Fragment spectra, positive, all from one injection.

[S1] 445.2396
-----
70.0650:17% "C4H8N+"
72.0806:64% "C4H10N+"
84.0443:10% "C4H6NO+"
84.0804:11% "C5H10N+"
86.0961:29% "C5H12N+"
87.0550:12% "C3H7N2O+"
141.0654:36% "C6H9N2O2+"
152.0336:9% "C7H6NO3+"
158.0923:8% "C6H12N3O2+"
169.0603:35% "C7H9N2O3+"
171.1118:12% "C8H15N2O2+"
172.0710:12% "C6H10N3O3+"
186.0869:100% "C7H12N3O3+"
240.1334:17% "C11H18N3O3+"
260.1599:9% "C11H22N3O4+ (loss of C7H11N3O3)"
285.1549:61% "C12H21N4O4+ (loss of C6H12N2O3)"
311.1700:8% "C14H23N4O4+ (loss of C4H10N2O3)"
356.1917:24% "C15H26N5O5+ (loss of C3H7NO2)"
-----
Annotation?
C18H33N6O7+; most likely C18H32N6O7 as [M+H]+. No structure assigned. Retention 0.6 min.
Candidates for C18H32N6O7 [M+H]+, with the chance of each: 0.15 CC(N)C(=O)NC(CC(N)=O)C(=O)NC(C(=O)NC(C)C(=O)NC(C)C(=O)O)C(C)C (in silico) | 0.85 other

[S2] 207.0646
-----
79.0541:13% "C6H7+ (loss of C5H4O4)"
81.0333:21% "C5H5O+ (loss of C6H6O3)"
91.0539:21% "C7H7+ (loss of C4H4O4)"
95.0488:14% "C6H7O+ (loss of C5H4O3)"
105.0696:28% "C8H9+ (loss of C3H2O4)"
109.0281:15% "C6H5O2+ (loss of C5H6O2)"
115.0538:15% "C9H7+ (loss of C2H4O4)"
119.0488:14% "C8H7O+ (loss of C3H4O3)"
120.0804:23%
121.0279:13% "C7H5O2+ (loss of C4H6O2)"
133.0644:27% "C9H9O+ (loss of C2H2O3)"
137.0593:13% "C8H9O2+ (loss of C3H2O2)"
147.0437:25% "C9H7O2+ (loss of C2H4O2)"
161.0591:46% "C10H9O2+ (loss of CH2O2)"
165.0538:21% "C9H9O3+ (loss of C2H2O)"
179.0693:18% "C10H11O3+ (loss of CO)"
189.0540:31% "C11H9O3+ (loss of H2O)"
207.0642:100% "C11H11O4+ precursor"
-----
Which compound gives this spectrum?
Precursor ion composition C11H11O4+; no structure assigned. Retention 0.6 min.

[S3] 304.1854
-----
70.0650:7% "C4H8N+"
72.0806:8% "C4H10N+"
74.0599:10% "C3H8NO+"
85.0282:15% "C4H5O2+"
86.0962:100% "C5H12N+"
88.0391:9% "C3H6NO2+"
113.0594:65% "C6H9O2+ (loss of C7H17N3O3)"
120.0653:11% "C4H10NO3+ (loss of C9H16N2O2)"
125.0594:8% "C7H9O2+ (loss of C6H17N3O3)"
127.0499:20% "C5H7N2O2+ (loss of C8H19NO3)"
132.1016:18% "C6H14NO2+ (loss of C7H12N2O3)"
157.1331:15% "C8H17N2O+ (loss of C5H9NO4)"
173.0913:7% "C7H13N2O3+ (loss of C6H13NO2)"
185.1281:14% "C9H17N2O2+ (loss of C4H9NO3)"
187.1437:12% "C9H19N2O2+ (loss of C4H7NO3)"
191.1022:8% "C7H15N2O4+ (loss of C6H11NO)"
215.1383:8% "C10H19N2O3+ (loss of C3H7NO2)"
286.1750:7% "C13H24N3O4+ (loss of H2O)"
-----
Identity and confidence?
C13H26N3O5+; most likely C13H25N3O5 as [M+H]+. No structure assigned. Likely class: Polypeptides. Retention 0.6 min.

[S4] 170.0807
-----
80.0493:7% "C5H6N+ (loss of C3H6O3)"
82.0649:7% "C5H8N+ (loss of C3H4O3)"
92.0492:32% "C6H6N+ (loss of C2H6O3)"
93.0570:43% "C6H7N+•"
96.0804:8% "C6H10N+ (loss of C2H2O3)"
106.0648:12% "C7H8N+ (loss of CH2O2 + H2O)"
107.9595:7%
108.0441:11% "C6H6NO+ (loss of C2H6O2)"
110.0597:19% "C6H8NO+ (loss of C2H4O2)"
124.0753:27% "C7H10NO+ (loss of CH2O2)"
128.0701:8% "C6H10NO2+ (loss of C2H2O)"
128.9504:13%
134.0596:29% "C8H8NO+ (loss of 2 H2O)"
142.0857:13% "C7H12NO2+ (loss of CO)"
146.9932:10%
147.0243:7%
152.0701:73% "C8H10NO2+ (loss of H2O)"
170.0796:100% "C8H12NO3+ precursor"
-----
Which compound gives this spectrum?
Ion formula C8H12NO3+; adduct and structure open. Retention 0.6 min.

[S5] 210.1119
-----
70.0650:15% "C4H8N+ (loss of C7H8O3)"
81.0333:15% "C5H5O+ (loss of C6H11NO2)"
84.0442:12% "C4H6NO+ (loss of C7H10O2)"
84.0806:12% "C5H10N+ (loss of C6H6O3)"
94.0649:11% "C6H8N+ (loss of C5H8O3)"
107.0489:12% "C7H7O+ (loss of C4H9NO2)"
120.0805:8% "C8H10N+ (loss of C3H6O3)"
124.9684:8%
136.0757:12% "C8H10NO+ (loss of C3H6O2)"
150.0908:12% "C9H12NO+ (loss of C2H4O2)"
164.0690:15%
164.1065:34% "C10H14NO+ (loss of CH2O2)"
180.1010:8% "C10H14NO2+ (loss of CH2O)"
182.0789:8%
182.1161:8% "C10H16NO2+ (loss of CO)"
192.0630:11%
192.1011:28% "C11H14NO2+ (loss of H2O)"
210.1112:100% "C11H16NO3+ precursor"
-----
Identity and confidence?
Ion formula C11H16NO3+; adduct and structure open. Retention 0.6 min.

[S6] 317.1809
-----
69.0698:13% "C5H9+"
86.0962:78% "C5H12N+"
87.0551:21% "C3H7N2O+"
96.0441:13% "C5H6NO+"
99.0550:14% "C4H7N2O+"
110.0234:14% "C5H4NO2+"
141.0654:55% "C6H9N2O2+ (loss of C7H16N2O3)"
141.1019:16% "C7H13N2O+ (loss of C6H12N2O4)"
152.0338:13% "C7H6NO3+ (loss of C6H19N3O2)"
158.0919:12% "C6H12N3O2+ (loss of C7H13NO3)"
166.0858:21% "C9H12NO2+ (loss of C4H13N3O3)"
169.0602:44% "C7H9N2O3+ (loss of C6H16N2O2)"
186.0869:100% "C7H12N3O3+ (loss of C6H13NO2)"
212.0910:19% "C10H14NO4+ (loss of C3H11N3O)"
246.1443:16% "C10H20N3O4+ (loss of C3H5NO)"
254.1492:52% "C12H20N3O3+ (loss of CH5NO2)"
300.1546:14% "C13H22N3O5+ (loss of NH3)"
317.1808:12% "C13H25N4O5+ precursor"
-----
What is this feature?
C13H25N4O5+; most likely C13H24N4O5 as [M+H]+. No structure assigned. Retention 0.6 min.
Candidates for C13H24N4O5 [M+H]+, with the chance of each: 0.14 Ala-Asn-Leu, CC(C)CC(NC(=O)C(CC(N)=O)NC(=O)C(C)N)C(=O)O | 0.07 Ala-Asn-Ile, CCC(C)C(NC(=O)C(CC(N)=O)NC(=O)C(C)N)C(=O)O | 0.79 other

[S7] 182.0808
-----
83.0489:19% "C5H7O+ (loss of C4H5NO2)"
91.0540:20% "C7H7+ (loss of C2H5NO3)"
94.0649:11% "C6H8N+ (loss of C3H4O3)"
111.0437:51% "C6H7O2+ (loss of C3H5NO)"
116.9659:14%
119.0488:26% "C8H7O+ (loss of CH5NO2)"
122.0597:15% "C7H8NO+ (loss of C2H4O2)"
123.0437:37% "C7H7O2+ (loss of C2H5NO)"
130.9815:24%
136.0753:100% "C8H10NO+ (loss of CH2O2)"
140.0703:11% "C7H10NO2+ (loss of C2H2O)"
147.0437:14% "C9H7O2+ (loss of H2O + NH3)"
150.0544:15% "C8H8NO2+ (loss of CH4O)"
154.0857:31% "C8H12NO2+ (loss of CO)"
159.0126:30%
164.0697:15% "C9H10NO2+ (loss of H2O)"
165.0541:28% "C9H9O3+ (loss of NH3)"
182.0799:60% "C9H12NO3+ precursor"
-----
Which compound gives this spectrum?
Ion formula C9H12NO3+; adduct and structure open. May be an in-source fragment. Retention 0.6 min.

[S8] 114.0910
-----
55.0180:1% "C3H3O+ (loss of C3H9N)"
55.0544:1% "C4H7+ (loss of C2H5NO)"
67.0541:1% "C5H7+ (loss of CH5NO)"
68.0494:5% "C4H6N+ (loss of C2H6O)"
69.0333:1% "C4H5O+ (loss of C2H7N)"
69.0698:8% "C5H9+ (loss of CH3NO)"
70.0368:1%
72.0442:1% "C3H6NO+ (loss of C3H6)"
72.0805:1% "C4H10N+ (loss of C2H2O)"
72.9369:4%
79.0540:10% "C6H7+ (loss of H2O + NH3)"
86.0597:2% "C4H8NO+ (loss of C2H4)"
86.0711:2%
86.0960:1% "C5H12N+ (loss of CO)"
90.9474:1%
96.0805:10% "C6H10N+ (loss of H2O)"
97.0645:3% "C6H9O+ (loss of NH3)"
114.0910:100% "C6H12NO+ precursor"
-----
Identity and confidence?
Ion formula C6H12NO+; adduct and structure open. Retention 0.7 min.

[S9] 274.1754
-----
69.0697:4% "C5H9+"
72.0806:3%
86.0961:100% "C5H12N+ (loss of C7H12N2O4)"
157.1331:33% "C8H17N2O+ (loss of C4H7NO3)"
161.0915:13% "C6H13N2O3+ (loss of C6H11NO)"
185.1279:31% "C9H17N2O2+ (loss of C3H7NO2)"
-----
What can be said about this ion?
C12H24N3O4+; most likely C12H23N3O4 as [M+H]+. No structure assigned. Likely class: Polypeptides. Retention 0.7 min.
Candidates for C12H23N3O4 [M+H]+, with the chance of each: 0.15 Ile-Ala-Ala, CCC(C)C(N)C(=O)NC(C)C(=O)NC(C)C(=O)O | 0.11 Leu-Ala-Ala, CC(C)CC(N)C(=O)NC(C)C(=O)NC(C)C(=O)O | 0.74 other

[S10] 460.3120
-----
69.0696:7% "C5H9+"
70.0649:18% "C4H8N+"
72.0806:34% "C4H10N+"
74.0599:17% "C3H8NO+"
84.0442:23% "C4H6NO+"
84.0806:47% "C5H10N+"
86.0962:89% "C5H12N+"
101.0707:26% "C4H9N2O+"
128.1065:11% "C7H14NO+"
129.1019:42% "C6H13N2O+"
130.0499:8% "C5H8NO3+"
130.0860:24% "C6H12NO2+"
147.0759:8% "C5H11N2O3+"
147.1123:30% "C6H15N2O2+"
173.1279:62% "C8H17N2O2+"
201.1226:21% "C9H17N2O3+"
260.1964:24% "C12H26N3O3+"
460.3138:100% "C21H42N5O6+ precursor"
-----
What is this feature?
C21H42N5O6+; most likely C21H41N5O6 as [M+H]+. No structure assigned. Likely class: Polypeptides. Retention 0.7 min.

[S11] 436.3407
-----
57.0700:8% "C4H9+"
60.0447:6%
70.0649:17%
71.0852:18% "C5H11+"
72.0806:17%
74.0599:4%
84.0443:16%
84.0806:28%
86.0963:16%
110.0713:6%
120.0804:37%
127.0314:4%
129.1019:27%
130.0650:4%
149.0228:100% "C8H5O3+"
167.0337:15% "C8H7O4+"
268.8910:4%
425.4037:4%
-----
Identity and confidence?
Ion formula C26H46NO4+; adduct and structure open. Retention 0.7 min.

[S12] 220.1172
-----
57.0700:6% "C4H9+ (loss of C5H9NO5)"
60.0445:9%
67.0542:7% "C5H7+ (loss of C4H11NO5)"
70.0286:9% "C3H4NO+ (loss of C6H14O4)"
72.0443:10% "C3H6NO+ (loss of C6H12O4)"
84.0441:6%
85.0645:9% "C5H9O+ (loss of C4H9NO4)"
86.0961:9% "C5H12N+ (loss of C4H6O5)"
90.0547:100% "C3H8NO2+ (loss of C6H10O3)"
95.0489:8% "C6H7O+ (loss of C3H11NO4)"
98.0234:12% "C4H4NO2+ (loss of C5H14O3)"
103.0751:6% "C5H11O2+ (piece *C(O)C(C)(C)CO)"
116.0340:16% "C4H6NO3+ (piece *C(=O)NCCC(=O)O)"
124.0753:17% "C7H10NO+ (loss of C2H8O4)"
142.0859:6% "C7H12NO2+ (loss of C2H6O3)"
184.0963:20% "C9H14NO3+ (loss of 2 H2O)"
202.1069:32% "C9H16NO4+ (loss of H2O)"
220.1165:50% "C9H18NO5+ precursor"
-----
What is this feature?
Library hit: pantothenic acid; C9H17NO5; [M+H]+; CC(C)(CO)C(O)C(=O)NCCC(=O)O. Retention 0.7 min.

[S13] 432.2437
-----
56.0496:14% "C3H6N+"
70.0650:13% "C4H8N+"
72.0807:18% "C4H10N+"
74.0599:98% "C3H8NO+"
83.0601:17% "C4H7N2+"
84.0442:35% "C4H6NO+"
84.0805:16% "C5H10N+"
86.0962:100% "C5H12N+"
101.0708:12% "C4H9N2O+"
110.0709:21% "C5H8N3+"
119.0811:51% "C4H11N2O2+"
140.0702:9% "C7H10NO2+"
154.0971:7% "C7H12N3O+"
195.0757:18% "C9H11N2O3+"
203.1386:10% "C9H19N2O3+"
230.1130:83% "C9H16N3O4+"
343.1962:17% "C15H27N4O5+ (loss of C3H7NO2)"
414.2330:12% "C18H32N5O6+ (loss of H2O)"
-----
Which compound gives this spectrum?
C18H34N5O7+; most likely C18H33N5O7 as [M+H]+. No structure assigned. Retention 0.7 min.

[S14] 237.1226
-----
61.0107:9%
72.0806:26% "C4H10N+ (loss of C8H7NO3)"
86.0961:4%
103.0538:3%
107.0488:32% "C7H7O+ (loss of C5H10N2O2)"
120.0804:100% "C8H10N+ (loss of C4H7NO3)"
149.0592:6% "C9H9O2+ (loss of C3H8N2O)"
152.0158:5%
166.0857:31% "C9H12NO2+ (loss of C3H5NO)"
177.0111:11%
220.1325:27%
237.1228:8% "C12H17N2O3+ precursor"
-----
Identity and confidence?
C12H17N2O3+; most likely C12H16N2O3 as [M+H]+. No structure assigned. Retention 0.7 min.

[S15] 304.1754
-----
69.0334:9% "C4H5O+"
72.0807:8%
74.0599:10%
85.0282:9% "C4H5O2+"
86.0962:100%
88.0391:11%
101.0708:8%
113.0594:94% "C6H9O2+ (loss of C8H17NO4)"
120.0652:9%
127.0499:33%
132.1016:25%
145.0603:9%
157.1331:14%
173.0553:12%
185.1280:14%
187.1436:8%
215.1386:9%
304.1752:10% "C14H26NO6+ precursor"
-----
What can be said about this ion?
Ion formula C14H26NO6+; adduct and structure open. Retention 0.8 min.

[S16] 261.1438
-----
55.0545:7% "C4H7+"
56.0497:8% "C3H6N+"
69.0334:12% "C4H5O+ (loss of C7H16N2O4)"
72.0807:37% "C4H10N+ (loss of C7H11NO5)"
84.0442:100% "C4H6NO+ (loss of C7H15NO4)"
84.0806:10% "C5H10N+ (loss of C6H11NO5)"
85.0282:6% "C4H5O2+ (loss of C7H16N2O3)"
86.0962:96% "C5H12N+ (loss of C6H9NO5)"
99.0438:14% "C5H7O2+ (loss of C6H14N2O3)"
102.0547:18% "C4H8NO2+ (loss of C7H13NO3)"
120.0803:6% "C8H10N+ (loss of C3H11NO5)"
129.0652:5% "C5H9N2O2+ (loss of C6H12O3)"
132.1016:41% "C6H14NO2+ (loss of C5H7NO3)"
144.0652:14% "C6H10NO3+ (loss of C5H11NO2)"
162.0756:28% "C6H12NO4+ (loss of C5H9NO)"
197.1280:45% "C10H17N2O2+ (loss of CH2O2 + H2O)"
225.1230:6% "C11H17N2O3+ (loss of 2 H2O)"
243.1329:59% "C11H19N2O4+ (loss of H2O)"
-----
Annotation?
C11H21N2O5+; most likely C11H20N2O5 as [M+H]+. No structure assigned. Likely class: Carboxylic acids and derivatives. Retention 0.8 min.
Candidates for C11H20N2O5 [M+H]+, with the chance of each: 0.43 glutamylisoleucine, CCC(C)C(NC(=O)C(N)CCC(=O)O)C(=O)O | 0.03 Glu-Leu, CC(C)CC(NC(=O)C(N)CCC(=O)O)C(=O)O | 0.03 gamma-Glu-Ile, CCC(C)C(NC(=O)CCC(N)C(=O)O)C(=O)O | 0.51 other

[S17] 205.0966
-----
118.0647:33% "C8H8N+ (piece *c1c[nH]c2ccccc12)"
132.0804:9% "C9H10N+ (piece *Cc1c[nH]c2ccccc12)"
142.0647:3% "C10H8N+ (loss of CH5NO2)"
143.0724:5%
144.0804:19% "C10H10N+ (loss of CH3NO2)"
146.0595:83% "C9H8NO+ (loss of C2H5NO)"
159.0911:10% "C10H11N2+ tryptophan immonium"
170.0595:7% "C11H8NO+ (loss of H2O + NH3)"
188.0701:100% "C11H10NO2+ (loss of NH3)"
-----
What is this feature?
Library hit: Tryptophan; C11H12N2O2; [M+H]+; c1[nH]c2ccccc2c1CC(N)C(=O)O. Retention 0.8 min.

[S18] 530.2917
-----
83.0601:36% "C4H7N2+"
84.0441:100% "C4H6NO+"
86.0961:77% "C5H12N+"
101.0707:27% "C4H9N2O+"
128.0815:48% "C5H10N3O+"
129.0655:55% "C5H9N2O2+"
146.0922:15% "C5H12N3O2+"
157.1333:12% "C8H17N2O+"
211.1190:18% "C9H15N4O2+"
239.1133:31% "C10H15N4O3+"
240.0973:43% "C10H14N3O4+"
257.1243:17% "C10H17N4O4+"
310.1499:12% "C13H20N5O4+"
311.1343:44% "C13H19N4O5+"
328.1611:16% "C13H22N5O5+"
396.2227:21% "C18H30N5O5+ (loss of C4H10N2O3)"
423.2332:13% "C19H31N6O5+ (loss of C3H9NO3)"
512.2805:26% "C22H38N7O7+ (loss of H2O)"
-----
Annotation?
C22H40N7O8+; most likely C22H39N7O8 as [M+H]+. No structure assigned. Likely class: Polypeptides. Retention 0.8 min.

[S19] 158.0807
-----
55.0544:17% "C4H7+ (loss of C3H5NO3)"
70.0650:100% "C4H8N+ (loss of C3H4O3)"
78.9968:33%
83.0489:30% "C5H7O+ (loss of C2H5NO2)"
84.0441:48% "C4H6NO+ (loss of C3H6O2)"
84.0805:21% "C5H10N+ (loss of C2H2O3)"
96.0440:11% "C5H6NO+ (loss of C2H6O2)"
97.0073:46%
98.0598:42% "C5H8NO+ (loss of C2H4O2)"
106.9916:76%
111.9680:15%
112.0753:100% "C6H10NO+ (loss of CH2O2)"
112.1117:32%
116.0702:25% "C5H10NO2+ (loss of C2H2O)"
125.0021:57%
130.0647:13%
140.0701:30% "C7H10NO2+ (loss of H2O)"
158.0807:64% "C7H12NO3+ precursor"
-----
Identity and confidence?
Ion formula C7H12NO3+; adduct and structure open. Retention 0.8 min.

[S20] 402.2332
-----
72.0806:6% "C4H10N+"
83.0601:20% "C4H7N2+"
84.0441:20% "C4H6NO+"
86.0961:100% "C5H12N+"
101.0707:6% "C4H9N2O+"
110.0597:6% "C6H8NO+"
144.0651:6% "C6H10NO3+"
154.0970:29% "C7H12N3O+"
155.0810:22% "C7H11N2O2+"
161.0916:7% "C6H13N2O3+"
172.1075:11% "C7H14N3O2+"
182.0919:21% "C8H12N3O2+"
200.1023:17% "C8H14N3O3+"
203.1384:9% "C9H19N2O3+ (loss of C8H13N3O3)"
268.1649:9% "C13H22N3O3+ (loss of C4H10N2O3)"
296.1596:9% "C14H22N3O4+ (loss of C3H10N2O2)"
313.1861:14% "C14H25N4O4+ (loss of C3H7NO2)"
384.2227:19% "C17H30N5O5+ (loss of H2O)"
-----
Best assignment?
C17H32N5O6+; most likely C17H31N5O6 as [M+H]+. No structure assigned. Likely class: Polypeptides. Retention 0.8 min.
Candidates for C17H31N5O6 [M+H]+, with the chance of each: 0.19 CCC(C)C(NC(=O)C(C)NC(=O)C(N)CCC(N)=O)C(=O)NC(C)C(=O)O (in silico) | 0.81 other

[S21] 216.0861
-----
56.0496:47% "C3H6N+ (loss of C6H8O5)"
60.0445:54% "C2H6NO+ (loss of C7H8O4)"
61.0107:57%
70.0650:100% "C4H8N+ (loss of C5H6O5)"
72.0806:50% "C4H10N+ (loss of C5H4O5)"
81.0333:45% "C5H5O+ (loss of C4H9NO4)"
84.0442:84% "C4H6NO+ (loss of C5H8O4)"
84.0805:91% "C5H10N+ (loss of C4H4O5)"
86.0962:65% "C5H12N+ (loss of C4H2O5)"
121.0644:37% "C8H9O+ (loss of CH5NO4)"
126.0909:61% "C7H12NO+ (loss of C2H2O4)"
129.1018:30%
170.0808:71% "C8H12NO3+ (loss of CH2O2)"
170.1171:38%
188.0906:44% "C8H14NO4+ (loss of CO)"
198.0748:43% "C9H12NO4+ (loss of H2O)"
198.1119:83%
216.0854:57% "C9H14NO5+ precursor"
-----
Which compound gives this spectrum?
Ion formula C9H14NO5+; adduct and structure open. Retention 0.9 min.

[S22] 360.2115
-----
55.0545:5% "C4H7+"
70.0651:5% "C4H8N+"
72.0807:67% "C4H10N+"
74.0598:5% "C3H8NO+"
84.0442:8% "C4H6NO+"
84.0806:16% "C5H10N+"
85.0283:5% "C4H5O2+"
85.0839:3%
86.0962:100% "C5H12N+"
102.0547:5% "C4H8NO2+"
129.1020:9% "C6H13N2O+"
130.0496:5% "C5H8NO3+"
130.1055:4%
148.0600:14% "C5H10NO4+"
185.1644:48% "C10H21N2O+ (loss of C6H9NO5)"
213.1593:32% "C11H21N2O2+ (loss of C5H9NO4)"
247.1280:5% "C10H19N2O5+ (loss of C6H11NO)"
261.1439:3%
-----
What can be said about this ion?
C16H30N3O6+; most likely C16H29N3O6 as [M+H]+. No structure assigned. Likely class: Polypeptides. Retention 0.9 min.
Candidates for C16H29N3O6 [M+H]+, with the chance of each: 0.48 Ile-Val-Glu, CCC(C)C(N)C(=O)NC(C(=O)NC(CCC(=O)O)C(=O)O)C(C)C | 0.06 Leu-Val-Glu, CC(C)CC(N)C(=O)NC(C(=O)NC(CCC(=O)O)C(=O)O)C(C)C | 0.04 Val-Ile-Glu, CCC(C)C(NC(=O)C(N)C(C)C)C(=O)NC(CCC(=O)O)C(=O)O | 0.42 other

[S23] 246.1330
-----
69.0697:6% "C5H9+ (loss of C6H11NO5)"
70.0649:6% "C4H8N+ (loss of C7H12O5)"
84.0442:5% "C4H6NO+ (loss of C7H14O4)"
84.0806:42% "C5H10N+ (loss of C6H10O5)"
86.0961:16% "C5H12N+ (loss of C6H8O5)"
87.0550:8%
103.0538:5% "C8H7+ (loss of C3H13NO5)"
110.0232:4% "C5H4NO2+ (loss of C6H16O3)"
113.1068:4%
121.0647:7% "C8H9O+ (loss of C3H11NO4)"
132.1015:6% "C6H14NO2+ (loss of C5H6O3)"
141.1017:6%
156.1017:11% "C8H14NO2+ (loss of C3H6O3)"
166.0858:7% "C9H12NO2+ (loss of C2H8O3)"
212.0911:7% "C10H14NO4+ (loss of CH6O)"
228.1222:43% "C11H18NO4+ (loss of H2O)"
229.1176:6%
246.1328:100% "C11H20NO5+ precursor"
-----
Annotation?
Ion formula C11H20NO5+; adduct and structure open. Retention 0.9 min.

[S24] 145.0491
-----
53.0388:12% "C4H5+ (loss of C2H4O4)"
55.0180:5% "C3H3O+ (loss of C3H6O3)"
57.0337:5% "C3H5O+ (loss of C3H4O3)"
69.0334:6% "C4H5O+ (loss of C2H4O3)"
71.0490:30% "C4H7O+ (loss of C2H2O3)"
81.0333:14% "C5H5O+ (loss of CH2O2 + H2O)"
85.0282:12% "C4H5O2+ (loss of C2H4O2)"
87.0075:6% "C3H3O3+ (loss of C3H6O)"
97.0282:4%
99.0438:100% "C5H7O2+ (loss of CH2O2)"
121.9656:5%
127.0386:26% "C6H7O3+ (loss of H2O)"
145.0492:28% "C6H9O4+ precursor"
-----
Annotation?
Ion formula C6H9O4+; adduct and structure open. Retention 0.9 min.

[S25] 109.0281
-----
53.0388:50% "C4H5+ (loss of C2O2)"
67.0542:6%
81.0333:100% "C5H5O+ (loss of CO)"
81.0696:3%
109.0281:30% "C6H5O2+ precursor"
-----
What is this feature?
Ion formula C6H5O2+; adduct and structure open. Retention 0.9 min.

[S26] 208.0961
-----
81.0333:8% "C5H5O+ (loss of C6H9NO2)"
84.0806:9% "C5H10N+ (loss of C6H4O3)"
112.0754:6% "C6H10NO+ (loss of C5H4O2)"
120.0803:12% "C8H10N+ (loss of C3H4O3)"
121.0647:5% "C8H9O+ (loss of C3H5NO2)"
134.0598:7% "C8H8NO+ (loss of C3H6O2)"
134.0959:10% "C9H12N+ (loss of C2H2O3)"
146.0596:12% "C9H8NO+ (loss of C2H6O2)"
148.0754:6% "C9H10NO+ (loss of C2H4O2)"
161.9603:7%
162.0542:100% "C9H8NO2+ (loss of C2H6O)"
162.0907:17% "C10H12NO+ (loss of CH2O2)"
166.0853:6% "C9H12NO2+ (loss of C2H2O)"
180.1009:12% "C10H14NO2+ (loss of CO)"
184.9688:15%
190.0473:8%
190.0848:12% "C11H12NO2+ (loss of H2O)"
208.0952:46% "C11H14NO3+ precursor"
-----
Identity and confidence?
Best ion formula, uncertain: C11H14NO3+. Retention 0.9 min.

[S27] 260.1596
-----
70.0650:9% "C4H8N+ (loss of C7H14N2O4)"
72.0805:9% "C4H10N+ (loss of C7H12N2O4)"
81.0333:8% "C5H5O+ (loss of C6H17N3O3)"
83.0602:7% "C4H7N2+ (loss of C7H15NO4)"
84.0442:18% "C4H6NO+ (loss of C7H16N2O3)"
84.0805:17% "C5H10N+ (loss of C6H12N2O4)"
86.0962:100% "C5H12N+ (loss of C6H10N2O4)"
101.0707:44% "C4H9N2O+ (loss of C7H13NO3)"
102.0546:17% "C4H8NO2+ (loss of C7H14N2O2)"
129.0655:21% "C5H9N2O2+ (loss of C6H13NO2)"
129.1018:11% "C6H13N2O+ (loss of C5H9NO3)"
132.1016:40% "C6H14NO2+ (loss of C5H8N2O2)"
147.0761:37% "C5H11N2O3+ (loss of C6H11NO)"
183.1126:8% "C9H15N2O2+ (loss of C2H7NO2)"
214.1060:10% "C10H16NO4+ (loss of CH6N2)"
242.1493:9% "C11H20N3O3+ (loss of H2O)"
243.1330:10% "C11H19N2O4+ (loss of NH3)"
260.1602:8% "C11H22N3O4+ precursor"
-----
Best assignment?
Ion formula C11H22N3O4+; adduct and structure open. Likely class: Carboxylic acids and derivatives. Retention 0.9 min.

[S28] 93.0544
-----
53.0389:19%
56.9649:5%
57.0337:100% "C3H5O+ (loss of 2 H2O)"
57.0575:3%
60.9577:14%
65.0386:12%
71.0727:4%
75.0439:13% "C3H7O2+ (loss of H2O)"
77.0383:3%
91.0540:48%
-----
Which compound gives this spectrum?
C3H9O3+; most likely C3H8O3 as [M+H]+. No structure assigned. Likely class: Organooxygen compounds. Retention 1.0 min.
Candidates for C3H8O3 [M+H]+, with the chance of each: 0.62 Glycerol, OCC(O)CO | 0.38 other

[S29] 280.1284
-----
70.0287:15% "C3H4NO+"
70.0650:22% "C4H8N+"
72.0807:23% "C4H10N+"
84.0442:20%
86.0962:42% "C5H12N+ (loss of C8H6N2O4)"
87.0550:57% "C3H7N2O+ (loss of C10H11NO3)"
91.0540:73% "C7H7+ (loss of C6H11N3O4)"
103.0541:26% "C8H7+ (loss of C5H11N3O4)"
120.0805:100% "C8H10N+ (loss of C5H8N2O4)"
130.0648:16% "C9H8N+ (loss of C4H10N2O4)"
166.0857:39% "C9H12NO2+ (loss of C4H6N2O2)"
172.0752:26% "C11H10NO+ (loss of C2H8N2O3)"
175.0862:69% "C10H11N2O+ (loss of C3H7NO3)"
182.0597:23% "C12H8NO+ (loss of CH10N2O3)"
200.0701:86% "C12H10NO2+ (loss of CH8N2O2)"
221.0915:39% "C11H13N2O3+ (loss of C2H5NO)"
246.0755:71%
263.1021:34% "C13H15N2O4+ (loss of NH3)"
-----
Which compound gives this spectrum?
C13H17N3O4, [M+H]+: asparaginyl-phenylalanine or an isomer (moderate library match). C(=O)(NC(Cc1ccccc1)C(=O)O)C(N)CC(N)=O. Class: Organic acids and derivatives / Carboxylic acids and derivatives. Retention 1.0 min.

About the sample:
Sample origin: Mus musculus
Mass spectrometer: Q Exactive
Sample: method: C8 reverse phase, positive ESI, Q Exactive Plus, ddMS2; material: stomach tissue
Data set: Mice GIMap Stomach Positive
